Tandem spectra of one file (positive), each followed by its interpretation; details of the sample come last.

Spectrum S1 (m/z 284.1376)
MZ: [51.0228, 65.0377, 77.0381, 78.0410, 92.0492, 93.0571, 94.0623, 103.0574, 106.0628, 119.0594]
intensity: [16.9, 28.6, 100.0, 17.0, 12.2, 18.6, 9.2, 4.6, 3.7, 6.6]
ion: ["C4H3+", "C5H5+", "C6H5+", null, "C6H6N+", null, null, null, null, "C7H7N2+"]
Call: Ion C16H18N3O2+, likely [M+H]+ of C16H17N3O2; structure open. Eluted at 61 s.
Structure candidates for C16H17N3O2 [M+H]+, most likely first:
0.08 CCN(C(=O)ON=C(N)c1ccccc1)c1ccccc1 (in silico)
0.04 ethyl 2-(N-phenyldiazenylanilino)acetate, CCOC(=O)CN(N=Nc1ccccc1)c1ccccc1
0.88 something else

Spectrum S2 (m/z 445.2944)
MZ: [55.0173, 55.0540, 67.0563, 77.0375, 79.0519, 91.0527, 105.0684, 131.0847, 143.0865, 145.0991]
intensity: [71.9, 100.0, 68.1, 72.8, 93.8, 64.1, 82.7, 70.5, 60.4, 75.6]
ion: ["C3H3O+", "C4H7+", null, "C6H5+", null, "C7H7+", "C8H9+", "C10H11+", "C11H11+", "C11H13+"]
Call: Ion C27H41O5+, likely [M+H]+ of C27H40O5; structure open. Eluted at 108 s.

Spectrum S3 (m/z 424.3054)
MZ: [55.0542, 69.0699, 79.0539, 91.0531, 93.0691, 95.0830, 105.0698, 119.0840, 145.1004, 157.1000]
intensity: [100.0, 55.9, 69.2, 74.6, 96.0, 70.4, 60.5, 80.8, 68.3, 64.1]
ion: ["C4H7+", "C5H9+", "C6H7+", "C7H7+", "C7H9+", null, "C8H9+", "C9H11+", "C11H13+", "C12H13+"]
Call: Level 3: related to the [M+NH4]+ ion of Limaprost, CCCCC(C)CC(O)C=CC1C(O)CC(=O)C1CCCCC=CC(=O)O, with +C2H2 (+26.0157 Da). That gives C24H38O5 ([M+NH4]+). The link is tentative. Eluted at 113 s.

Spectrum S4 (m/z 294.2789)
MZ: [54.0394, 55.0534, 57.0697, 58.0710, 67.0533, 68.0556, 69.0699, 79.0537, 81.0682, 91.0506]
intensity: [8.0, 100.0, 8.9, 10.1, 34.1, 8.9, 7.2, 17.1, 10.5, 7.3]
ion: [null, "C4H7+", "C4H9+", null, "C5H7+", null, "C5H9+", "C6H7+", "C6H9+", null]
Call: Composition C19H36NO+; not identified further. Eluted at 153 s.

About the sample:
Species: Antarctic bacteria
Mass spectrometer: Agilent QTOF
Preparation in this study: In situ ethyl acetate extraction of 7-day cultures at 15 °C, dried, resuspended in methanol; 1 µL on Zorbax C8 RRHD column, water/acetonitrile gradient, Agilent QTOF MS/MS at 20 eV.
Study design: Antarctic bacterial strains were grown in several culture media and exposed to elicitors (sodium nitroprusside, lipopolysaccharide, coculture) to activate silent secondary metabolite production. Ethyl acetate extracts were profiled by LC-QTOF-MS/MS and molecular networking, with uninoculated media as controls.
Medium: CGA
Data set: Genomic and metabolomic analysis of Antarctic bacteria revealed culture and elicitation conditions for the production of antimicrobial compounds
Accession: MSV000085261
